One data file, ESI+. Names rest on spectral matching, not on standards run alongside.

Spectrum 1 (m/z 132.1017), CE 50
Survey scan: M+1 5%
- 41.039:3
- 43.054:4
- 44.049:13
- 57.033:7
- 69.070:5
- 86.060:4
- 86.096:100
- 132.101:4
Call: Tentative: Leucine (C6H13NO2, [M+H]+), CC(C)CC(N)C(=O)O, or a close isomer. Ambiguous: Norleucine (CCCCC(N)C(=O)O) fits too. (Carboxylic acids and derivatives). tR 949 s.
Peak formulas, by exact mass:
41.039 = C3H5+ loss of C3H9NO2
43.054 = C3H7+ loss of C3H7NO2
44.049 = C2H6N+ loss of C4H8O2
69.070 = C5H9+ loss of CH5NO2
86.096 = C5H12N+ loss of CH2O2
132.101 = precursor

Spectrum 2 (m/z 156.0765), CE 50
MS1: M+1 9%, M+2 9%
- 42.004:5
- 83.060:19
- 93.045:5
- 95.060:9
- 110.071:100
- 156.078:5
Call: Composition C6H10N3O2+; not identified further. Likely class: Carboxylic acids and derivatives. Possibly formed in the source. Estimated probability 1.00. tR 949 s.
Peak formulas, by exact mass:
83.060 = C4H7N2+ loss of C2H3NO2
93.045 = C5H5N2+ loss of CH5NO2
95.060 = C5H7N2+ loss of CH3NO2
110.071 = C5H8N3+ loss of CH2O2
156.078 = precursor

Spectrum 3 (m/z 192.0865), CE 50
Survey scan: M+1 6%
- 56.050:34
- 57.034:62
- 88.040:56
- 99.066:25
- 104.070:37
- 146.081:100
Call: Likely formula C7H13NO5 ([M+H]+, ion C7H14NO5+). Estimated probability 0.97. tR 949 s.
Structure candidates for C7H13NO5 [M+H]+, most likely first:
CC1(C(=O)O)NC(CO)(CO)CO1: 34%
something else: 66%
Peak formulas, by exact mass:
56.050 = C3H6N+
57.034 = C3H5O+
88.040 = C3H6NO2+
104.070 = C4H10NO2+ loss of C3H4O3
146.081 = C6H12NO3+ loss of CH2O2

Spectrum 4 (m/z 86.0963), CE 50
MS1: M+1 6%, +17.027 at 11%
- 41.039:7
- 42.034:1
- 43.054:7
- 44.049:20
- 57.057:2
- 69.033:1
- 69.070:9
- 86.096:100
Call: Composition C5H12N+; not identified further. Possibly formed in the source. Estimated probability 1.00. tR 949 s.
Peak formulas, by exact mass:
41.039 = C3H5+ loss of C2H7N
42.034 = C2H4N+ loss of C3H8
43.054 = C3H7+ loss of C2H5N
44.049 = C2H6N+ loss of C3H6
69.070 = C5H9+ loss of NH3
86.096 = precursor

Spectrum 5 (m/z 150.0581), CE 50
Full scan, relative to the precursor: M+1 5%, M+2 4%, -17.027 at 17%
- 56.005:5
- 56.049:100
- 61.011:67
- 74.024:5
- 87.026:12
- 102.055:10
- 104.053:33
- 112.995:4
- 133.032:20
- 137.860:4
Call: [M+H]+, C5H11NO2S, CSCCC(N)C(=O)O, Methionine [level 2]. tR 949 s.
Peak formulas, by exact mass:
56.049 = C3H6N+ loss of C2H6O2S
61.011 = C2H5S+ loss of C3H7NO2
74.024 = C2H4NO2+ loss of C3H8S
87.026 = C4H7S+ loss of CH5NO2
102.055 = C4H8NO2+ loss of CH4S
104.053 = C4H10NS+ loss of CH2O2
133.032 = C5H9O2S+ loss of NH3

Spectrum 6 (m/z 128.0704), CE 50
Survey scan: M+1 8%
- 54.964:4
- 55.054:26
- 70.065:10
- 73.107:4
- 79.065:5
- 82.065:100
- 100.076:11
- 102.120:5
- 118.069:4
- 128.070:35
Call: Composition C6H10NO2+; not identified further. Estimated probability 1.00. tR 950 s.
Peak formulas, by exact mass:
55.054 = C4H7+ loss of C2H3NO2
70.065 = C4H8N+ loss of C2H2O2
82.065 = C5H8N+ loss of CH2O2
100.076 = C5H10NO+ loss of CO
128.070 = precursor

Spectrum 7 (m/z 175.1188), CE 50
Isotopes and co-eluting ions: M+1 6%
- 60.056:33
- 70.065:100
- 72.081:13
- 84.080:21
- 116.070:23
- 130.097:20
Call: Putatively Arginine (C6H14N4O2, [M+H]+): N=C(N)NCCCC(N)C(=O)O. Belongs to Carboxylic acids and derivatives. tR 950 s.
Peak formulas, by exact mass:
70.065 = C4H8N+
72.081 = C4H10N+
116.070 = C5H10NO2+ loss of CH5N3
130.097 = C5H12N3O+ loss of CH3NO

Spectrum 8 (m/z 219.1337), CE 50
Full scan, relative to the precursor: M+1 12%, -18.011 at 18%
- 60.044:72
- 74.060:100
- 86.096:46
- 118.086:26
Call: Likely formula C9H18N2O4 ([M+H]+, ion C9H19N2O4+). Likely class: Carboxylic acids and derivatives. Estimated probability 1.00. tR 950 s.
Peak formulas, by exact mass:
60.044 = C2H6NO+
74.060 = C3H8NO+
86.096 = C5H12N+
118.086 = C5H12NO2+

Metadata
MS platform: Thermo Orbitrap Exploris 240
Run type: pooled QC
Sample metadata: material: Bacterial cells
Title: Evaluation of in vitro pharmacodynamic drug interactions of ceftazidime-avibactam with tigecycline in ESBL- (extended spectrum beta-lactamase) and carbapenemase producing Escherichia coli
